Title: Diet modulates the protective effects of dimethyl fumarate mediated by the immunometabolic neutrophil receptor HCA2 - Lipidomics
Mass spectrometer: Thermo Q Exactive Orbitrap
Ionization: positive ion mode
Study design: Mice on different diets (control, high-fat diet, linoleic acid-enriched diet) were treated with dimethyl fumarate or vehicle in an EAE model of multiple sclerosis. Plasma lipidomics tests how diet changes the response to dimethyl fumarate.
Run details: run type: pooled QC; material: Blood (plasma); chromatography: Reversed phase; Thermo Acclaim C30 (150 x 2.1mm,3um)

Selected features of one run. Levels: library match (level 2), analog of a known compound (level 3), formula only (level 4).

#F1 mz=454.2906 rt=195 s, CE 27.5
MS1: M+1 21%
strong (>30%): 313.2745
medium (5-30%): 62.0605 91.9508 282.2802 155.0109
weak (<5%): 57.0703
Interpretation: Level 3: LPE 16:0 | C21H44NO7P | [M+H]+.
Annotated peaks: 313.2745: C19H37O3+ | 282.2802: C18H36NO+ | 155.0109: C3H8O5P+ | 62.0605: C2H8NO+ | 57.0703: C4H9+

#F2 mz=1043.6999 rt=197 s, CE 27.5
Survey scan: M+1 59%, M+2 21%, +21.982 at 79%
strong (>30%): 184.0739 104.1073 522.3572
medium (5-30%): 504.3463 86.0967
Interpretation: Composition C52H105N2O14P2+; not identified further. Likely class: Glycerophospholipids. Confidence 0.99.
Annotated peaks: 184.0739: C5H15NO4P+ | 104.1073: C5H14NO+ | 86.0967: C5H12N+

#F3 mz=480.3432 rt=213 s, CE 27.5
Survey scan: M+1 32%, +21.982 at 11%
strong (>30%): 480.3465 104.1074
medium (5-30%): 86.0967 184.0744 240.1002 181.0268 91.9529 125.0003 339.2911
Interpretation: Composition C24H51NO6P+; not identified further. Likely class: Glycerophospholipids. Confidence 1.00.
Annotated peaks: 480.3465: C24H51NO6P+ (precursor) | 339.2911: C21H39O3+ | 240.1002: C8H19NO5P+ | 184.0744: C5H15NO4P+ | 181.0268: C5H10O5P+ | 125.0003: C2H6O4P+ | 104.1074: C5H14NO+ | 86.0967: C5H12N+

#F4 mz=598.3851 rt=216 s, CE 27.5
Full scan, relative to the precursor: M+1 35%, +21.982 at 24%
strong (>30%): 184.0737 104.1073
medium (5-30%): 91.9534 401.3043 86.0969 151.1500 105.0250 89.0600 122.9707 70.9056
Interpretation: [M+H]+ of LPC 24:5, C32H56NO7P (rule-based lipid annotation).
Annotated peaks: 401.3043: C26H41O3+ | 184.0737: C5H15NO4P+ | 104.1073: C5H14NO+ | 86.0969: C5H12N+

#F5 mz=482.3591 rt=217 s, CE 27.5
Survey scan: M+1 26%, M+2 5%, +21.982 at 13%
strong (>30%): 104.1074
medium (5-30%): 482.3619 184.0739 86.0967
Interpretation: C24H52NO6P, seen as [M+H]+: LPC O-16:0. Belongs to ether lysophosphatidylcholine.
Annotated peaks: 482.3619: C24H53NO6P+ (precursor) | 184.0739: C5H15NO4P+ | 104.1074: C5H14NO+ | 86.0967: C5H12N+

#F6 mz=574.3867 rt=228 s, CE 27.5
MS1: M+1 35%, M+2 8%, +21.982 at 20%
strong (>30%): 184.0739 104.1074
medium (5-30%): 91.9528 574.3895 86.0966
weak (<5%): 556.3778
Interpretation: Fragments are those of a lysophosphatidylcholine. Mass fits LPC 22:3, C30H56NO7P, as [M+H]+.
Annotated peaks: 574.3895: C30H57NO7P+ (precursor) | 556.3778: C30H55NO6P+ (H2O lost) | 184.0739: C5H15NO4P+ | 104.1074: C5H14NO+ | 86.0966: C5H12N+

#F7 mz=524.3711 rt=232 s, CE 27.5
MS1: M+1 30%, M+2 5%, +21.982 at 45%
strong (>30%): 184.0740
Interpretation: Composition C26H55NO7P+; not identified further. Likely class: Glycerophospholipids. Confidence 1.00.
Annotated peaks: 184.0740: C5H15NO4P+

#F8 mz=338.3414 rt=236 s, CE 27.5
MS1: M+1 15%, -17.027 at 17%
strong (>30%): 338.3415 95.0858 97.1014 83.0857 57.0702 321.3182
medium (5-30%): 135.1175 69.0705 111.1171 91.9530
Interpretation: Composition C22H44NO+; not identified further. Confidence 0.99.
Annotated peaks: 338.3415: C22H44NO+ (precursor) | 321.3182: C22H41O+ (NH3 lost) | 135.1175: C10H15+ | 111.1171: C8H15+ | 97.1014: C7H13+ | 95.0858: C7H11+ | 83.0857: C6H11+ | 69.0705: C5H9+ | 57.0702: C4H9+

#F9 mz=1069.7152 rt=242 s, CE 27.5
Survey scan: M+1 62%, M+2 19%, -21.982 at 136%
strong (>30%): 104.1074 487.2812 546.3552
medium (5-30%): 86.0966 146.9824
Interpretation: Composition C52H108N2NaO14P2+; not identified further. Likely class: Glycerophospholipids. Confidence 0.99.
Annotated peaks: 146.9824: C2H5NaO4P+ | 104.1074: C5H14NO+ | 86.0966: C5H12N+

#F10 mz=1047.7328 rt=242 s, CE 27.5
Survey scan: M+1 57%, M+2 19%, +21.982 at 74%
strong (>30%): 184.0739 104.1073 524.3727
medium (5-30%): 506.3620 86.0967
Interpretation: Composition C52H109N2O14P2+; not identified further. Likely class: Glycerophospholipids. Confidence 0.99.
Annotated peaks: 184.0739: C5H15NO4P+ | 104.1073: C5H14NO+ | 86.0967: C5H12N+

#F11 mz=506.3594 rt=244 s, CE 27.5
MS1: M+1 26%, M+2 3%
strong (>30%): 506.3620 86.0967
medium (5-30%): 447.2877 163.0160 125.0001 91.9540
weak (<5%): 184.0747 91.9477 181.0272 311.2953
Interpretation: Composition C26H53NO6P+; not identified further. Likely class: Glycerophospholipids. Confidence 1.00.
Annotated peaks: 506.3620: C26H53NO6P+ (precursor) | 447.2877: C23H44O6P+ (C3H9N lost) | 311.2953: C20H39O2+ | 184.0747: C5H15NO4P+ | 181.0272: C5H10O5P+ | 163.0160: C5H8O4P+ | 125.0001: C2H6O4P+ | 86.0967: C5H12N+

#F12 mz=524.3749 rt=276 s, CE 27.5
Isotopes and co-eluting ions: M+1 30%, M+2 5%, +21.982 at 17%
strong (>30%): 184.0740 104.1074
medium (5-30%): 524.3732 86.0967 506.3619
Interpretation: LPC 18:0, C26H54NO7P, [M+H]+ (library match). Class: lysophosphatidylcholine.
Annotated peaks: 524.3732: C26H55NO7P+ (precursor) | 506.3619: C26H53NO6P+ (H2O lost) | 184.0740: C5H15NO4P+ | 104.1074: C5H14NO+ | 86.0967: C5H12N+

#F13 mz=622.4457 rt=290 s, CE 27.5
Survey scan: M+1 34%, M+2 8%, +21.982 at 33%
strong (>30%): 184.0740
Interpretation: Composition C32H65NO8P+; not identified further. Likely class: Glycerophospholipids. Confidence 1.00.
Annotated peaks: 184.0740: C5H15NO4P+

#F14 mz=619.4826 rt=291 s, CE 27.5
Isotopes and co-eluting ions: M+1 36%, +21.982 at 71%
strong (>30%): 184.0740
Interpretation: Lipid: SM 28:1;O2 (C33H67N2O6P, [M+H]+).
Annotated peaks: 184.0740: C5H15NO4P+

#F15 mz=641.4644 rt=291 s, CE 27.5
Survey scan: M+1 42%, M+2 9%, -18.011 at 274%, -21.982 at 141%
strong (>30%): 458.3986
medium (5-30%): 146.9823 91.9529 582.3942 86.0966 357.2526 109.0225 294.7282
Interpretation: Ion C33H67N2NaO6P+, likely [M+Na]+ of C33H67N2O6P; structure open. Likely class: Sphingolipids. Confidence 0.97.
Annotated peaks: 582.3942: C30H58NNaO6P+ (C3H9N lost) | 146.9823: C2H5NaO4P+ | 86.0966: C5H12N+

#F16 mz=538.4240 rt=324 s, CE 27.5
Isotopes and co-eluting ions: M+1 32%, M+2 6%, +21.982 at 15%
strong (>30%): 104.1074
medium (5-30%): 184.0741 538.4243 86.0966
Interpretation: Composition C28H61NO6P+; not identified further. Confidence 1.00.
Annotated peaks: 538.4243: C28H61NO6P+ (precursor) | 184.0741: C5H15NO4P+ | 104.1074: C5H14NO+ | 86.0966: C5H12N+

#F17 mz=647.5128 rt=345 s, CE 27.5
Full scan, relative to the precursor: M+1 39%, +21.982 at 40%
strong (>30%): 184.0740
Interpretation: Ion C35H72N2O6P+, likely [M+H]+ of C35H71N2O6P; structure open. Likely class: Sphingolipids. Confidence 1.00.
Annotated peaks: 184.0740: C5H15NO4P+

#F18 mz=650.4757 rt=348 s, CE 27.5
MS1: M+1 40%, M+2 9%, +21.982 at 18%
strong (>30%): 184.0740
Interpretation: Composition C34H69NO8P+; not identified further. Likely class: Glycerophospholipids. Confidence 1.00.
Annotated peaks: 184.0740: C5H15NO4P+

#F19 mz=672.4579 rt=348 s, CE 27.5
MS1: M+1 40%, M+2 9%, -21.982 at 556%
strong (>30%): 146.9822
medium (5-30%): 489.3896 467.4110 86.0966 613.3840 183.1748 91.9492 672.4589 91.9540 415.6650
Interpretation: [M+Na]+ of PC 26:0, C34H68NO8P. Confidence 0.92.
Annotated peaks: 672.4589: C34H68NNaO8P+ (precursor) | 613.3840: C31H59NaO8P+ (C3H9N lost) | 183.1748: C12H23O+ | 146.9822: C2H5NaO4P+ | 86.0966: C5H12N+

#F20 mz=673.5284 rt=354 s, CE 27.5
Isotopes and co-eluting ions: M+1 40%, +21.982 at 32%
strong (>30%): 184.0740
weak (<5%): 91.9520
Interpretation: Ion C37H74N2O6P+, likely [M+H]+ of C37H73N2O6P; structure open. Likely class: Sphingolipids. Confidence 0.99.
Annotated peaks: 184.0740: C5H15NO4P+

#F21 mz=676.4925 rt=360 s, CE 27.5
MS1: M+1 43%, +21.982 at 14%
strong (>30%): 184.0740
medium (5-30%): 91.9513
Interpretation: Lipid: PC 28:1 (C36H70NO8P, [M+H]+).
Annotated peaks: 184.0740: C5H15NO4P+

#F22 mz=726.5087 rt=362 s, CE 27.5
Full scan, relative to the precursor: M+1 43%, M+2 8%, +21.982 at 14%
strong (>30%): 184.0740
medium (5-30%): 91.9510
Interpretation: Fragments are those of a phosphatidylcholine. Mass fits PC 32:4, C40H72NO8P, as [M+H]+. Sum composition; the individual chains are not resolved.
Annotated peaks: 184.0740: C5H15NO4P+

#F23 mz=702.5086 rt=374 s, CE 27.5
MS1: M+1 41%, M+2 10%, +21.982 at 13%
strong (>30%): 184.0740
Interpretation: [M+H]+ of PC 30:2, C38H72NO8P. Confidence 0.97.
Annotated peaks: 184.0740: C5H15NO4P+

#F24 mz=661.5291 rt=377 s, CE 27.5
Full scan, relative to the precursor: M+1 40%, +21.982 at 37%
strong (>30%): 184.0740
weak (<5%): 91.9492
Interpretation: [M+H]+ of SM 31:1;O2, C36H73N2O6P (rule-based lipid annotation).
Annotated peaks: 184.0740: C5H15NO4P+

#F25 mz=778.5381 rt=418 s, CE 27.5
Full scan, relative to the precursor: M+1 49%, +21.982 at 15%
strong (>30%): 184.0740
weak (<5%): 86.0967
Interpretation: Ion C44H77NO8P+, likely [M+H]+ of C44H76NO8P; structure open. Likely class: Glycerophospholipids. Confidence 0.97.
Annotated peaks: 184.0740: C5H15NO4P+ | 86.0967: C5H12N+

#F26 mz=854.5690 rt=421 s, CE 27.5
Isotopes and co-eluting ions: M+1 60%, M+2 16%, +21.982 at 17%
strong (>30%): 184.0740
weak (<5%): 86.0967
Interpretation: [M+H]+ of PC 42:10, C50H80NO8P. Confidence 0.98.
Annotated peaks: 184.0740: C5H15NO4P+ | 86.0967: C5H12N+

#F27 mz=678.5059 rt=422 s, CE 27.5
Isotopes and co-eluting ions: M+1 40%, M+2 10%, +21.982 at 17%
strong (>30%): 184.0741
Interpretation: Ion C36H73NO8P+, likely [M+H]+ of C36H72NO8P; structure open. Likely class: Glycerophospholipids. Confidence 1.00.
Annotated peaks: 184.0741: C5H15NO4P+

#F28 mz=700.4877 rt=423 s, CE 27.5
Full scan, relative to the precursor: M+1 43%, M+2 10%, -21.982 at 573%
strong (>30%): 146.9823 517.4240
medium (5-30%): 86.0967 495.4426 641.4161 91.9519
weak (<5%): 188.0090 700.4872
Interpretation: Level 3: C36H72NO8P | [M+Na]+ | PC 28:0 or isomer. Only the total of carbons and double bonds is known. Compound class: phosphatidylcholine.
Annotated peaks: 700.4872: C36H72NNaO8P+ (precursor) | 146.9823: C2H5NaO4P+ | 86.0967: C5H12N+

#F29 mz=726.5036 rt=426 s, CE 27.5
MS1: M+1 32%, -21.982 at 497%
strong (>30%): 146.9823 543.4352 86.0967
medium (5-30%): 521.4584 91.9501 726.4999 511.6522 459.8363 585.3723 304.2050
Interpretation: [M+Na]+ of PC 30:1, C38H74NO8P. Confidence 0.95.
Annotated peaks: 726.4999: C38H74NNaO8P+ (precursor) | 146.9823: C2H5NaO4P+ | 86.0967: C5H12N+

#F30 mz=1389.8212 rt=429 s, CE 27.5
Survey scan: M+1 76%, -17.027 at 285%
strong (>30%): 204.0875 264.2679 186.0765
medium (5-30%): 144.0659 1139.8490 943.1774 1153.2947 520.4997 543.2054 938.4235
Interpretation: Composition C65H121N4O27+; not identified further. This ion alone may not settle the call. Confidence 0.92.
Annotated peaks: 938.4235: C37H68N3O24+ | 264.2679: C18H34N+ | 204.0875: C8H14NO5+ | 186.0765: C8H12NO4+ | 144.0659: C6H10NO3+

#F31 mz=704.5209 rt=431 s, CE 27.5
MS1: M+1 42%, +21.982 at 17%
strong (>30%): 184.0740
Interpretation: [M+H]+ of PC 30:1, C38H74NO8P. Confidence 0.99.
Annotated peaks: 184.0740: C5H15NO4P+

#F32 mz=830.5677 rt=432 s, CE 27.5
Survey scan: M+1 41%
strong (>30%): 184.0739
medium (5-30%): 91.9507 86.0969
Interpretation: [M+H]+ of PC 40:8, C48H80NO8P (rule-based lipid annotation).
Annotated peaks: 184.0739: C5H15NO4P+ | 86.0969: C5H12N+

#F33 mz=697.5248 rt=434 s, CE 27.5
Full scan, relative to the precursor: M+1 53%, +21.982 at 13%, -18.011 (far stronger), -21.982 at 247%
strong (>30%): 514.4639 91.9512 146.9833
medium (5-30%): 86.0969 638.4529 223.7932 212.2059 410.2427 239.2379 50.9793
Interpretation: [M+Na]+ of SM 32:1;O2, C37H75N2O6P. Confidence 0.96.
Annotated peaks: 638.4529: C34H66NNaO6P+ (C3H9N lost) | 410.2427: C20H38NNaO4P+ | 239.2379: C16H31O+ | 146.9833: C2H5NaO4P+ | 86.0969: C5H12N+

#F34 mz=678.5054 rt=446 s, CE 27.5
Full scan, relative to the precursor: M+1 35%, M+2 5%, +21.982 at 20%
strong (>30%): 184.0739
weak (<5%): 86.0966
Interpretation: Ion C36H73NO8P+, likely [M+H]+ of C36H72NO8P; structure open. Likely class: Glycerophospholipids. Confidence 1.00.
Annotated peaks: 184.0739: C5H15NO4P+ | 86.0966: C5H12N+

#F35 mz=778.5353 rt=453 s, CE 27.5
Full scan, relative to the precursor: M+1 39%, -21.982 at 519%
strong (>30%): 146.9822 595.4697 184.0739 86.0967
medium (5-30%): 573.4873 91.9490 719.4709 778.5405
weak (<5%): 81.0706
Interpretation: Ion C42H78NNaO8P+, likely [M+Na]+ of C42H78NO8P; structure open. Likely class: Glycerophospholipids. Confidence 0.96.
Annotated peaks: 778.5405: C42H78NNaO8P+ (precursor) | 146.9822: C2H5NaO4P+ | 86.0967: C5H12N+ | 81.0706: C6H9+

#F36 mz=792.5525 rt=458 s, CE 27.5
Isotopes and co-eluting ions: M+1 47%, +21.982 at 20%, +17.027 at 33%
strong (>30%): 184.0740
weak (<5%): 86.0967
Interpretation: Composition C45H79NO8P+; not identified further. Likely class: Glycerophospholipids. Confidence 0.99.
Annotated peaks: 184.0740: C5H15NO4P+ | 86.0967: C5H12N+

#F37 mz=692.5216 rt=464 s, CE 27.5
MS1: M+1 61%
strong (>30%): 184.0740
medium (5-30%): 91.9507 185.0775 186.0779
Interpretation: PC 29:0, C37H74NO8P, [M+H]+; phosphatidylcholine by its class-specific fragments.
Annotated peaks: 184.0740: C5H15NO4P+

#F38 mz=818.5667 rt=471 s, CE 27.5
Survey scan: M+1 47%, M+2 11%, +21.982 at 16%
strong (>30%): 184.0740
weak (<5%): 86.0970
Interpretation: Composition C47H81NO8P+; not identified further. Likely class: Glycerophospholipids. Confidence 0.94.
Annotated peaks: 184.0740: C5H15NO4P+ | 86.0970: C5H12N+
